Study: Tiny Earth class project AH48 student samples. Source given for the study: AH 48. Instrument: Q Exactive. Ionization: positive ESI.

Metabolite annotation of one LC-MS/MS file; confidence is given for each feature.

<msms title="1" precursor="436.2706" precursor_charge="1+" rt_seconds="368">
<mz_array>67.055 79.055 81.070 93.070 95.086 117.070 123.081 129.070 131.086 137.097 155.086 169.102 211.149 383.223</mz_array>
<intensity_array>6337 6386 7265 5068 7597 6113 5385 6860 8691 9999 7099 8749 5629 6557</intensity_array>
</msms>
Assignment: Ion C24H38NO6+, likely [M+NH4]+ of C24H34O6; structure open. Confidence 0.91.
Candidates for C24H34O6 [M+NH4]+, with the chance of each: Gageomacrolactin 1, CC1CCCC=CC=CC(O)CC(O)CC2OC2C=CC(O)CC=CC=CC(=O)O1: 0.06; Wortmannilactone A, CC(O)CC1CC=CC=CC=CC(O)CC(O)CC(O)CC=CC=CC=CC(=O)O1: 0.04; Wortmannilactone C, CC(O)CC1CC(O)C=CC=CC=CCC(O)CC(O)CC=CC=CC=CC(=O)O1: 0.03; other: 0.87
Peak assignments: 67.055 = C5H7+; 79.055 = C6H7+; 81.070 = C6H9+; 93.070 = C7H9+; 95.086 = C7H11+; 117.070 = C9H9+; 123.081 = C8H11O+; 129.070 = C10H9+; 131.086 = C10H11+; 137.097 = C9H13O+; 155.086 = C12H11+; 169.102 = C13H13+; 211.149 = C16H19+; 383.223 = C24H31O4+ (2 H2O + NH3 lost)

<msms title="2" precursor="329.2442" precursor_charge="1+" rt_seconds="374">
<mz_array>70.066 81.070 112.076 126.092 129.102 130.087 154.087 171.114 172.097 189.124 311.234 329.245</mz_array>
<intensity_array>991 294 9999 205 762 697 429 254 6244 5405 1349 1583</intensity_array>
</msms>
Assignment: Ion C17H33N2O4+, likely [M+H]+ of C17H32N2O4; structure open. Likely class: Carboxylic acids and derivatives. Confidence 0.80.
Peak assignments: 70.066 = C4H8N+; 112.076 = C6H10NO+; 129.102 = C6H13N2O+; 130.087 = C6H12NO2+ (C11H21NO2 lost); 154.087 = C8H12NO2+ (C9H21NO2 lost); 172.097 = C8H14NO3+ (C9H19NO lost); 189.124 = C8H17N2O3+ (C9H16O lost); 311.234 = C17H31N2O3+ (H2O lost); 329.245 = precursor

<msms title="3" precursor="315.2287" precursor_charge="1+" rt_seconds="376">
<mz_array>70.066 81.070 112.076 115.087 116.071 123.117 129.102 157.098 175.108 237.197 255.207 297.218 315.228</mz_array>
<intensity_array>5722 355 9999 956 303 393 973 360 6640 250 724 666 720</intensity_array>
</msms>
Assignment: Ion C16H31N2O4+, likely [M+H]+ of C16H30N2O4; structure open. Likely class: Carboxylic acids and derivatives. Confidence 0.97.
Candidates for C16H30N2O4 [M+H]+, with the chance of each: CCCCCCCCC(=O)NC(CCCNC(C)=O)C(=O)O (in silico): 0.07; CCCCCCCCC(=O)NCCCC(NC(C)=O)C(=O)O (in silico): 0.05; other: 0.88
Peak assignments: 70.066 = C4H8N+; 112.076 = C6H10NO+; 115.087 = C5H11N2O+; 129.102 = C6H13N2O+ (C10H18O3 lost); 175.108 = C7H15N2O3+ (C9H16O lost); 255.207 = C14H27N2O2+ (C2H4O2 lost); 297.218 = C16H29N2O3+ (H2O lost); 315.228 = precursor

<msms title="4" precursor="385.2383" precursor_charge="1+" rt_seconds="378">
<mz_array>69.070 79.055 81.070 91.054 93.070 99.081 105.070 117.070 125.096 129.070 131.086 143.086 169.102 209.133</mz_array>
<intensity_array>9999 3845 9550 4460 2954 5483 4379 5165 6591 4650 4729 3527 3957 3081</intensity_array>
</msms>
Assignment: The ion is C24H33O4+. Confidence 1.00.
Peak assignments: 69.070 = C5H9+; 79.055 = C6H7+; 81.070 = C6H9+; 91.054 = C7H7+; 93.070 = C7H9+; 99.081 = C6H11O+; 105.070 = C8H9+; 117.070 = C9H9+; 125.096 = C8H13O+; 129.070 = C10H9+; 131.086 = C10H11+; 143.086 = C11H11+; 169.102 = C13H13+; 209.133 = C16H17+ (C8H16O4 lost)

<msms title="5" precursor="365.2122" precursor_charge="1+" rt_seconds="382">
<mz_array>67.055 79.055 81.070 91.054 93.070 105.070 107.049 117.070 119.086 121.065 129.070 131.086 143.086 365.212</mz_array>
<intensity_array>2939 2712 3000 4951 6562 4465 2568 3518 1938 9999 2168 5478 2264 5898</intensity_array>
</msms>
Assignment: The ion is C24H29O3+. May be an in-source fragment. Confidence 1.00.
Peak assignments: 67.055 = C5H7+; 79.055 = C6H7+; 81.070 = C6H9+; 91.054 = C7H7+; 93.070 = C7H9+; 105.070 = C8H9+; 107.049 = C7H7O+; 117.070 = C9H9+; 119.086 = C9H11+; 121.065 = C8H9O+; 129.070 = C10H9+; 131.086 = C10H11+; 143.086 = C11H11+; 365.212 = precursor

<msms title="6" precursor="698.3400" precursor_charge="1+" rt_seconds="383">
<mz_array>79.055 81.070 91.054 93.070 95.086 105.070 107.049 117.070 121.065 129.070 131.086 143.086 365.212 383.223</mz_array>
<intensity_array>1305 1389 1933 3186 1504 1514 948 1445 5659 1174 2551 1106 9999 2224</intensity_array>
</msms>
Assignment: Ion C34H52NO14+, likely [M+NH4]+ of C34H48O14; structure open. Confidence 0.94.
Peak assignments: 79.055 = C6H7+; 81.070 = C6H9+; 91.054 = C7H7+; 93.070 = C7H9+; 95.086 = C7H11+; 105.070 = C8H9+; 107.049 = C7H7O+; 117.070 = C9H9+; 121.065 = C8H9O+; 129.070 = C10H9+; 131.086 = C10H11+; 143.086 = C11H11+; 365.212 = C24H29O3+; 383.223 = C24H31O4+

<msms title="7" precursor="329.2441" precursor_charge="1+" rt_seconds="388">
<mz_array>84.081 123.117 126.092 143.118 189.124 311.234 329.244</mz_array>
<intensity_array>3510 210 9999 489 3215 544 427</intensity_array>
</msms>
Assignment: Ion C17H33N2O4+, likely [M+H]+ of C17H32N2O4; structure open. Likely class: Carboxylic acids and derivatives. Confidence 1.00.
Peak assignments: 84.081 = C5H10N+; 126.092 = C7H12NO+; 143.118 = C7H15N2O+ (C10H18O3 lost); 189.124 = C8H17N2O3+ (C9H16O lost); 311.234 = C17H31N2O3+ (H2O lost); 329.244 = precursor

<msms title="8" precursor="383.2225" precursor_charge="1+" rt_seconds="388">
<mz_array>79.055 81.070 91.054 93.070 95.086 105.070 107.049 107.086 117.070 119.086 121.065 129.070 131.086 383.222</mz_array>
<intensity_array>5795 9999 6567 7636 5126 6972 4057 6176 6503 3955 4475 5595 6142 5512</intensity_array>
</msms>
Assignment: The ion is C24H31O4+. May be an in-source fragment. Confidence 1.00.
Peak assignments: 79.055 = C6H7+; 81.070 = C6H9+; 91.054 = C7H7+; 93.070 = C7H9+; 95.086 = C7H11+; 105.070 = C8H9+; 107.049 = C7H7O+; 107.086 = C8H11+; 117.070 = C9H9+; 119.086 = C9H11+; 121.065 = C8H9O+; 129.070 = C10H9+; 131.086 = C10H11+; 383.222 = precursor

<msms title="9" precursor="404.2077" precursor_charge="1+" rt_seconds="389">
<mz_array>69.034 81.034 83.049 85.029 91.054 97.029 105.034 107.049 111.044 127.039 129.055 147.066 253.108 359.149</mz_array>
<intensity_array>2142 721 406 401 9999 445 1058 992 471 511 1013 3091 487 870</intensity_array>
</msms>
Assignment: The ion is C22H30NO6+. Confidence 0.94.
Peak assignments: 69.034 = C4H5O+; 81.034 = C5H5O+; 83.049 = C5H7O+; 85.029 = C4H5O2+; 91.054 = C7H7+; 97.029 = C5H5O2+; 105.034 = C7H5O+; 107.049 = C7H7O+; 111.044 = C6H7O2+; 127.039 = C6H7O3+; 129.055 = C6H9O3+; 147.066 = C6H11O4+; 253.108 = C13H17O5+ (C9H13NO lost); 359.149 = C20H23O6+ (C2H7N lost)

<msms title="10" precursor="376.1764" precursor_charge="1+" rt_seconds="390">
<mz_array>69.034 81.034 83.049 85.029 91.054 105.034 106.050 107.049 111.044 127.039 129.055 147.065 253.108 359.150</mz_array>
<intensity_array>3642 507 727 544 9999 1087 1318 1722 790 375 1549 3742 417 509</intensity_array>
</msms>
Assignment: Ion C20H26NO6+, likely [M+NH4]+ of C20H22O6; structure open. Confidence 0.99.
Candidates for C20H22O6 [M+NH4]+, with the chance of each: OCC(O)C1OC(c2ccccc2)OC2COC(c3ccccc3)OC21: 0.15; OCC1OC(c2ccccc2)OC2C(CO)OC(c3ccccc3)OC12: 0.09; OCC1OC(c2ccccc2)OCC(O)C2OC(c3ccccc3)OC12: 0.06; OC1COC(c2ccccc2)OCC2OC(c3ccccc3)OC2C1O: 0.05; OC1COC(c2ccccc2)OC(C2COC(c3ccccc3)O2)C1O: 0.05; other: 0.60
Peak assignments: 69.034 = C4H5O+; 81.034 = C5H5O+; 83.049 = C5H7O+; 85.029 = C4H5O2+; 91.054 = C7H7+; 105.034 = C7H5O+; 107.049 = C7H7O+; 111.044 = C6H7O2+; 129.055 = C6H9O3+; 147.065 = C6H11O4+; 253.108 = C13H17O5+ (C7H9NO lost); 359.150 = C20H23O6+ (NH3 lost)

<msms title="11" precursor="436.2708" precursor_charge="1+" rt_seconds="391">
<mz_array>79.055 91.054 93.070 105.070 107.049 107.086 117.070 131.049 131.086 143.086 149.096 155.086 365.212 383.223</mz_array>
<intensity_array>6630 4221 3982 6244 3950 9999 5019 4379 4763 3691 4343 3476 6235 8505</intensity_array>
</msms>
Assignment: Ion C24H38NO6+, likely [M+NH4]+ of C24H34O6; structure open. Confidence 0.97.
Candidates for C24H34O6 [M+NH4]+, with the chance of each: Bamemacrolactin E, CC1CCCC=CC=CC(O)CC(O)C(O)C=CC=CC(O)CC=CC=CC(=O)O1: 0.20; Macrolactin X, CC1CCCC(O)C=CC2OC2CC(O)CC=CC=CC(O)CC=CC=CC(=O)O1: 0.04; other: 0.76
Peak assignments: 79.055 = C6H7+; 91.054 = C7H7+; 93.070 = C7H9+; 105.070 = C8H9+; 107.049 = C7H7O+; 107.086 = C8H11+; 117.070 = C9H9+; 131.049 = C9H7O+; 131.086 = C10H11+; 143.086 = C11H11+; 149.096 = C10H13O+; 155.086 = C12H11+; 365.212 = C24H29O3+ (H9NO3 lost); 383.223 = C24H31O4+ (2 H2O + NH3 lost)

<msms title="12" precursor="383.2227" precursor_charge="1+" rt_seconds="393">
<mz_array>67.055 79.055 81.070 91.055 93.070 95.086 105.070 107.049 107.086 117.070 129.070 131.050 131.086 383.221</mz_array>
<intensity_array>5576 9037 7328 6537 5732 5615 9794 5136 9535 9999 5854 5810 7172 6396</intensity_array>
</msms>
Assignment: The ion is C24H31O4+. May be an in-source fragment. Confidence 1.00.
Peak assignments: 67.055 = C5H7+; 79.055 = C6H7+; 81.070 = C6H9+; 91.055 = C7H7+; 93.070 = C7H9+; 95.086 = C7H11+; 105.070 = C8H9+; 107.049 = C7H7O+; 107.086 = C8H11+; 117.070 = C9H9+; 129.070 = C10H9+; 131.050 = C9H7O+; 131.086 = C10H11+; 383.221 = precursor

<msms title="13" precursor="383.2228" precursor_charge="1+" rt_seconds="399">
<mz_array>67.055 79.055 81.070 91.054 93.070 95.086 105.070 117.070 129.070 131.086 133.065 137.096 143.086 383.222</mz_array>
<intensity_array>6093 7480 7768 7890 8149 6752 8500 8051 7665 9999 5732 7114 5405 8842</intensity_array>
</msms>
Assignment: The ion is C24H31O4+. May be an in-source fragment. Confidence 1.00.
Peak assignments: 67.055 = C5H7+; 79.055 = C6H7+; 81.070 = C6H9+; 91.054 = C7H7+; 93.070 = C7H9+; 95.086 = C7H11+; 105.070 = C8H9+; 117.070 = C9H9+; 129.070 = C10H9+; 131.086 = C10H11+; 133.065 = C9H9O+; 137.096 = C9H13O+; 143.086 = C11H11+; 383.222 = precursor

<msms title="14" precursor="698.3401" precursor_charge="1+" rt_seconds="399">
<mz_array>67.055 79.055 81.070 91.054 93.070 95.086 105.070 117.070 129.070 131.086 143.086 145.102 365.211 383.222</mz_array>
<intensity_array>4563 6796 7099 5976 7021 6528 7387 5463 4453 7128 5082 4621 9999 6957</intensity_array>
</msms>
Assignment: Ion C34H52NO14+, likely [M+NH4]+ of C34H48O14; structure open. Confidence 0.94.
Peak assignments: 67.055 = C5H7+; 79.055 = C6H7+; 81.070 = C6H9+; 91.054 = C7H7+; 93.070 = C7H9+; 95.086 = C7H11+; 105.070 = C8H9+; 117.070 = C9H9+; 129.070 = C10H9+; 131.086 = C10H11+; 143.086 = C11H11+; 145.102 = C11H13+; 365.211 = C24H29O3+; 383.222 = C24H31O4+

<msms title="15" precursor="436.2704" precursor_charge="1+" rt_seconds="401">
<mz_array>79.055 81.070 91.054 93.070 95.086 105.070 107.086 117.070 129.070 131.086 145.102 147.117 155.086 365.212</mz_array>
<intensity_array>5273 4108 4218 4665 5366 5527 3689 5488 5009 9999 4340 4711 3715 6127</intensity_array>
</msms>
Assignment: Level 3: related to the [M+NH4]+ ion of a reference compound, CC1CCC23COC(=O)C2=CC(O)CC3C1(C)CCC1=CC(=O)OC1O, with +C4H8 (+56.0626 Da). 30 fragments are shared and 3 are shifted. That gives C24H34O6 ([M+NH4]+). The link is tentative.
Peak assignments: 79.055 = C6H7+; 81.070 = C6H9+; 91.054 = C7H7+; 93.070 = C7H9+; 95.086 = C7H11+; 105.070 = C8H9+; 107.086 = C8H11+; 117.070 = C9H9+; 129.070 = C10H9+; 131.086 = C10H11+; 145.102 = C11H13+; 147.117 = C11H15+; 155.086 = C12H11+

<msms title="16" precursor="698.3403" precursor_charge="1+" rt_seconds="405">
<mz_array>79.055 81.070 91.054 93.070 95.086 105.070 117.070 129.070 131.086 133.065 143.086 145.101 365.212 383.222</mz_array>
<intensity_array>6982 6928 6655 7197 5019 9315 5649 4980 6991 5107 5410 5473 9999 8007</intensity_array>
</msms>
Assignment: Ion C34H52NO14+, likely [M+NH4]+ of C34H48O14; structure open. Confidence 0.94.
Peak assignments: 79.055 = C6H7+; 81.070 = C6H9+; 91.054 = C7H7+; 93.070 = C7H9+; 95.086 = C7H11+; 105.070 = C8H9+; 117.070 = C9H9+; 129.070 = C10H9+; 131.086 = C10H11+; 133.065 = C9H9O+; 143.086 = C11H11+; 145.101 = C11H13+; 365.212 = C24H29O3+; 383.222 = C24H31O4+

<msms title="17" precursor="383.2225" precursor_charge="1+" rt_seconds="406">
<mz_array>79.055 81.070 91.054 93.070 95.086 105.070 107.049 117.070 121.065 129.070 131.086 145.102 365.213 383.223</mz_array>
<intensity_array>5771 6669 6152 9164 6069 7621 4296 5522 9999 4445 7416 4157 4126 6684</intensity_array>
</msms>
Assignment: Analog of Bufarenogin (CC12CCC(O)CC1CCC1C2C(=O)C(O)C2(C)C(c3ccc(=O)oc3)CCC12O); mass difference -34.0055, -H2O2. 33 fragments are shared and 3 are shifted. Likely C24H30O4, observed as [M+H]+. Most simply H2O2 fewer, position undetermined. Treat the relationship as a lead only. May be an in-source fragment of 16.
Peak assignments: 79.055 = C6H7+; 81.070 = C6H9+; 91.054 = C7H7+; 93.070 = C7H9+; 95.086 = C7H11+; 105.070 = C8H9+; 107.049 = C7H7O+; 117.070 = C9H9+; 121.065 = C8H9O+; 129.070 = C10H9+; 131.086 = C10H11+; 145.102 = C11H13+; 365.213 = C24H29O3+ (H2O lost); 383.223 = precursor

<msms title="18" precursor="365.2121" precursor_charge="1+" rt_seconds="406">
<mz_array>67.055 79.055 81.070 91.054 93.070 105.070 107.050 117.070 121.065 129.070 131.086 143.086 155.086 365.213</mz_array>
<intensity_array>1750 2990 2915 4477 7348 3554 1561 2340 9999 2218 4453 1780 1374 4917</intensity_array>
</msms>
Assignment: The ion is C24H29O3+. Confidence 1.00.
Peak assignments: 67.055 = C5H7+; 79.055 = C6H7+; 81.070 = C6H9+; 91.054 = C7H7+; 93.070 = C7H9+; 105.070 = C8H9+; 107.050 = C7H7O+; 117.070 = C9H9+; 121.065 = C8H9O+; 129.070 = C10H9+; 131.086 = C10H11+; 143.086 = C11H11+; 155.086 = C12H11+; 365.213 = precursor

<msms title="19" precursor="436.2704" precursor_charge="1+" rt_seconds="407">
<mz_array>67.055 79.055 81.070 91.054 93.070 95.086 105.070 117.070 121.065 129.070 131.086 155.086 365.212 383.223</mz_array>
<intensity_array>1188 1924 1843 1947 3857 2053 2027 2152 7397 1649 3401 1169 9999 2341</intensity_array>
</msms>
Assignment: Ion C24H38NO6+, likely [M+NH4]+ of C24H34O6; structure open. Confidence 0.93.
Peak assignments: 67.055 = C5H7+; 79.055 = C6H7+; 81.070 = C6H9+; 91.054 = C7H7+; 93.070 = C7H9+; 95.086 = C7H11+; 105.070 = C8H9+; 117.070 = C9H9+; 121.065 = C8H9O+; 129.070 = C10H9+; 131.086 = C10H11+; 155.086 = C12H11+; 365.212 = C24H29O3+ (H9NO3 lost); 383.223 = C24H31O4+ (2 H2O + NH3 lost)

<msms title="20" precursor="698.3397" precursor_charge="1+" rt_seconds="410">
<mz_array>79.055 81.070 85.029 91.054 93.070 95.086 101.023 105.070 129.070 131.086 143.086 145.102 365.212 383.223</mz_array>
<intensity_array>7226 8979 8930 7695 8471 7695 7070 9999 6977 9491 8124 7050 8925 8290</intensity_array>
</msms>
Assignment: Ion C34H52NO14+, likely [M+NH4]+ of C34H48O14; structure open. Confidence 0.97.
Peak assignments: 79.055 = C6H7+; 81.070 = C6H9+; 85.029 = C4H5O2+; 91.054 = C7H7+; 93.070 = C7H9+; 95.086 = C7H11+; 101.023 = C4H5O3+; 105.070 = C8H9+; 129.070 = C10H9+; 131.086 = C10H11+; 143.086 = C11H11+; 145.102 = C11H13+; 365.212 = C24H29O3+; 383.223 = C24H31O4+

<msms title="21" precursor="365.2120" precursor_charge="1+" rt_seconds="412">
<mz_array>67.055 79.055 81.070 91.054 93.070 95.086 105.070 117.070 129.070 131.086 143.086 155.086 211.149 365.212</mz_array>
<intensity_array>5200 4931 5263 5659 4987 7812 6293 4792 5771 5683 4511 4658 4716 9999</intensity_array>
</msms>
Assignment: The ion is C24H29O3+. Confidence 1.00.
Peak assignments: 67.055 = C5H7+; 79.055 = C6H7+; 81.070 = C6H9+; 91.054 = C7H7+; 93.070 = C7H9+; 95.086 = C7H11+; 105.070 = C8H9+; 117.070 = C9H9+; 129.070 = C10H9+; 131.086 = C10H11+; 143.086 = C11H11+; 155.086 = C12H11+; 211.149 = C16H19+ (C8H10O3 lost); 365.212 = precursor

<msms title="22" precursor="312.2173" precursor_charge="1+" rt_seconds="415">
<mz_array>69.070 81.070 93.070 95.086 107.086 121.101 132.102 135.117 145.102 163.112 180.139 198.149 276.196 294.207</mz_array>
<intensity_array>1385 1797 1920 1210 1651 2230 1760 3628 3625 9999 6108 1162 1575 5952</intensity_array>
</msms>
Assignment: The ion is C17H30NO4+. Confidence 0.99.
Peak assignments: 69.070 = C5H9+; 81.070 = C6H9+; 93.070 = C7H9+; 95.086 = C7H11+; 107.086 = C8H11+; 121.101 = C9H13+ (C8H17NO4 lost); 132.102 = C6H14NO2+ (C11H16O2 lost); 135.117 = C10H15+ (C7H15NO4 lost); 145.102 = C11H13+ (C6H17NO4 lost); 163.112 = C11H15O+ (C6H15NO3 lost); 180.139 = C11H18NO+ (C6H12O3 lost); 198.149 = C11H20NO2+ (C6H10O2 lost); 276.196 = C17H26NO2+ (2 H2O lost); 294.207 = C17H28NO3+ (H2O lost)

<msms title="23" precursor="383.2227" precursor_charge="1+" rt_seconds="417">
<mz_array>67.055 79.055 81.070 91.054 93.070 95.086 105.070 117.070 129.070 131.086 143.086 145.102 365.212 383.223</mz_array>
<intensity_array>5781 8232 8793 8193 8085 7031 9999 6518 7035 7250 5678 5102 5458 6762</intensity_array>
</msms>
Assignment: The ion is C24H31O4+. Confidence 1.00.
Peak assignments: 67.055 = C5H7+; 79.055 = C6H7+; 81.070 = C6H9+; 91.054 = C7H7+; 93.070 = C7H9+; 95.086 = C7H11+; 105.070 = C8H9+; 117.070 = C9H9+; 129.070 = C10H9+; 131.086 = C10H11+; 143.086 = C11H11+; 145.102 = C11H13+; 365.212 = C24H29O3+ (H2O lost); 383.223 = precursor

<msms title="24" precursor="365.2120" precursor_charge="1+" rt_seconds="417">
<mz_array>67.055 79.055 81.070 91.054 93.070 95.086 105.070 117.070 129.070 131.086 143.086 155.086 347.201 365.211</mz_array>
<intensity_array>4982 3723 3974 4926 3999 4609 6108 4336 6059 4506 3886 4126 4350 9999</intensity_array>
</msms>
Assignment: The ion is C24H29O3+. Confidence 1.00. Co-elutes with 23, which gives this ion as a fragment: possibly formed in the source.
Peak assignments: 67.055 = C5H7+; 79.055 = C6H7+; 81.070 = C6H9+; 91.054 = C7H7+; 93.070 = C7H9+; 95.086 = C7H11+; 105.070 = C8H9+; 117.070 = C9H9+; 129.070 = C10H9+; 131.086 = C10H11+; 143.086 = C11H11+; 155.086 = C12H11+; 347.201 = C24H27O2+ (H2O lost); 365.211 = precursor

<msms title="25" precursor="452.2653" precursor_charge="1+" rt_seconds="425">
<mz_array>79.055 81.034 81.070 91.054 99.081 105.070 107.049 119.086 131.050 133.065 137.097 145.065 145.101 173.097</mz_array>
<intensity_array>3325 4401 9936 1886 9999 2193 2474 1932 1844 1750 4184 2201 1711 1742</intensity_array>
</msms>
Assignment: Ion C24H38NO7+, likely [M+NH4]+ of C24H34O7; structure open. Confidence 0.97.
Peak assignments: 79.055 = C6H7+; 81.034 = C5H5O+; 81.070 = C6H9+; 91.054 = C7H7+; 99.081 = C6H11O+; 105.070 = C8H9+; 107.049 = C7H7O+; 119.086 = C9H11+; 131.050 = C9H7O+; 133.065 = C9H9O+; 137.097 = C9H13O+; 145.065 = C10H9O+; 145.101 = C11H13+; 173.097 = C12H13O+

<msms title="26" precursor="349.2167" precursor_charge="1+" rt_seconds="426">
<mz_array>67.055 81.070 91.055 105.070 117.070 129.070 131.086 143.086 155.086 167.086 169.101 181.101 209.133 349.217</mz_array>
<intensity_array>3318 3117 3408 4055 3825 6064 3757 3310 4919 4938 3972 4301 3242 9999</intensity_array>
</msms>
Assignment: The ion is C24H29O2+. Confidence 0.99.
Peak assignments: 67.055 = C5H7+; 81.070 = C6H9+; 91.055 = C7H7+; 105.070 = C8H9+; 117.070 = C9H9+; 129.070 = C10H9+; 131.086 = C10H11+; 143.086 = C11H11+; 155.086 = C12H11+ (C12H18O2 lost); 167.086 = C13H11+ (C11H18O2 lost); 169.101 = C13H13+ (C11H16O2 lost); 181.101 = C14H13+ (C10H16O2 lost); 209.133 = C16H17+ (C8H12O2 lost); 349.217 = precursor

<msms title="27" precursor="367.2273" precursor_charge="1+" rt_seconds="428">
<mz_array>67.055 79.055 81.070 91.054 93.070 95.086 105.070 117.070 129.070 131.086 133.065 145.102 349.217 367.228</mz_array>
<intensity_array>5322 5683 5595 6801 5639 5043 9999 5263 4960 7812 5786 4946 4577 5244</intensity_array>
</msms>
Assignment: The ion is C24H31O3+. Confidence 1.00.
Peak assignments: 67.055 = C5H7+; 79.055 = C6H7+; 81.070 = C6H9+; 91.054 = C7H7+; 93.070 = C7H9+; 95.086 = C7H11+; 105.070 = C8H9+; 117.070 = C9H9+; 129.070 = C10H9+; 131.086 = C10H11+; 133.065 = C9H9O+; 145.102 = C11H13+; 349.217 = C24H29O2+ (H2O lost); 367.228 = precursor

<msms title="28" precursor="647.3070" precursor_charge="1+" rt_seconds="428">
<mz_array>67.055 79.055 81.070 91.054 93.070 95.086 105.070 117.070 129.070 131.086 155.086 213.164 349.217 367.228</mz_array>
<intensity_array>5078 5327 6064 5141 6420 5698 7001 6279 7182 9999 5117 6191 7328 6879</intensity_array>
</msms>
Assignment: The ion is C34H47O12+. Confidence 0.96.
Peak assignments: 67.055 = C5H7+; 79.055 = C6H7+; 81.070 = C6H9+; 91.054 = C7H7+; 93.070 = C7H9+; 95.086 = C7H11+; 105.070 = C8H9+; 117.070 = C9H9+; 129.070 = C10H9+; 131.086 = C10H11+; 155.086 = C12H11+; 213.164 = C16H21+; 349.217 = C24H29O2+; 367.228 = C24H31O3+

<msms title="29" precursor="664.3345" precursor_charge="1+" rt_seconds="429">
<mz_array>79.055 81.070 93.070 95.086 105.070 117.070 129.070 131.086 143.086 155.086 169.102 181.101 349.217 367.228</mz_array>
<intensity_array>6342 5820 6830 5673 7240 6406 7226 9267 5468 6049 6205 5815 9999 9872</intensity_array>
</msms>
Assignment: The ion is C34H50NO12+. This ion alone may not settle the call. Confidence 0.92.
Peak assignments: 79.055 = C6H7+; 81.070 = C6H9+; 93.070 = C7H9+; 95.086 = C7H11+; 105.070 = C8H9+; 117.070 = C9H9+; 129.070 = C10H9+; 131.086 = C10H11+; 143.086 = C11H11+; 155.086 = C12H11+; 169.102 = C13H13+; 181.101 = C14H13+; 349.217 = C24H29O2+; 367.228 = C24H31O3+

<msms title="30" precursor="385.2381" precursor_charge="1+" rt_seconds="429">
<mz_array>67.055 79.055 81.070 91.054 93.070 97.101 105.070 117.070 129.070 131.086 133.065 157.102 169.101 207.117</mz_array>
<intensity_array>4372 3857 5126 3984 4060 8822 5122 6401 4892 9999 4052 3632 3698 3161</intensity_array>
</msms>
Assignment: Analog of Bufalin (CC12CCC(O)CC1CCC1C2CCC2(C)C(c3ccc(=O)oc3)CCC12O); mass difference -2.0157, -H2. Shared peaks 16, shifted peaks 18. Ion C24H33O4+, neutral C24H32O4. The scaffold is a hypothesis.
Peak assignments: 67.055 = C5H7+; 79.055 = C6H7+; 81.070 = C6H9+; 91.054 = C7H7+; 93.070 = C7H9+; 105.070 = C8H9+; 117.070 = C9H9+; 129.070 = C10H9+; 131.086 = C10H11+; 133.065 = C9H9O+; 157.102 = C12H13+; 169.101 = C13H13+

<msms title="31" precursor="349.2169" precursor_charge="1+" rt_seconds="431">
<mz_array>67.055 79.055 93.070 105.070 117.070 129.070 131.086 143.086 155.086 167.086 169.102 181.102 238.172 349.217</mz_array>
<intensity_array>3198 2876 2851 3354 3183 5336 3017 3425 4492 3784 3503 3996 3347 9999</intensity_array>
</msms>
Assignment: The ion is C24H29O2+. Confidence 0.99. May be an in-source fragment of 27.
Peak assignments: 67.055 = C5H7+; 79.055 = C6H7+; 93.070 = C7H9+; 105.070 = C8H9+; 117.070 = C9H9+; 129.070 = C10H9+; 131.086 = C10H11+; 143.086 = C11H11+; 155.086 = C12H11+ (C12H18O2 lost); 167.086 = C13H11+ (C11H18O2 lost); 169.102 = C13H13+ (C11H16O2 lost); 181.102 = C14H13+ (C10H16O2 lost); 238.172 = C18H22+•; 349.217 = precursor

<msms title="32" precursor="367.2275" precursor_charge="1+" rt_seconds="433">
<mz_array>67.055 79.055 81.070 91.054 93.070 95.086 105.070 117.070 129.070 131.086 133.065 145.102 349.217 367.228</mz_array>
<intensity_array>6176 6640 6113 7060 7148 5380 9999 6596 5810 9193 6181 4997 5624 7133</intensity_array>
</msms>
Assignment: The ion is C24H31O3+. Confidence 1.00.
Peak assignments: 67.055 = C5H7+; 79.055 = C6H7+; 81.070 = C6H9+; 91.054 = C7H7+; 93.070 = C7H9+; 95.086 = C7H11+; 105.070 = C8H9+; 117.070 = C9H9+; 129.070 = C10H9+; 131.086 = C10H11+; 133.065 = C9H9O+; 145.102 = C11H13+; 349.217 = C24H29O2+ (H2O lost); 367.228 = precursor

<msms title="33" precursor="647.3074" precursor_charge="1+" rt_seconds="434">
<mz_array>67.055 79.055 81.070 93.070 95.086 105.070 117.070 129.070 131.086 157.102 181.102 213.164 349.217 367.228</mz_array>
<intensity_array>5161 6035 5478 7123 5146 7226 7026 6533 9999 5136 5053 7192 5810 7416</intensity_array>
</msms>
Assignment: The ion is C34H47O12+. Confidence 0.96.
Peak assignments: 67.055 = C5H7+; 79.055 = C6H7+; 81.070 = C6H9+; 93.070 = C7H9+; 95.086 = C7H11+; 105.070 = C8H9+; 117.070 = C9H9+; 129.070 = C10H9+; 131.086 = C10H11+; 157.102 = C12H13+; 181.102 = C14H13+; 213.164 = C16H21+; 349.217 = C24H29O2+; 367.228 = C24H31O3+
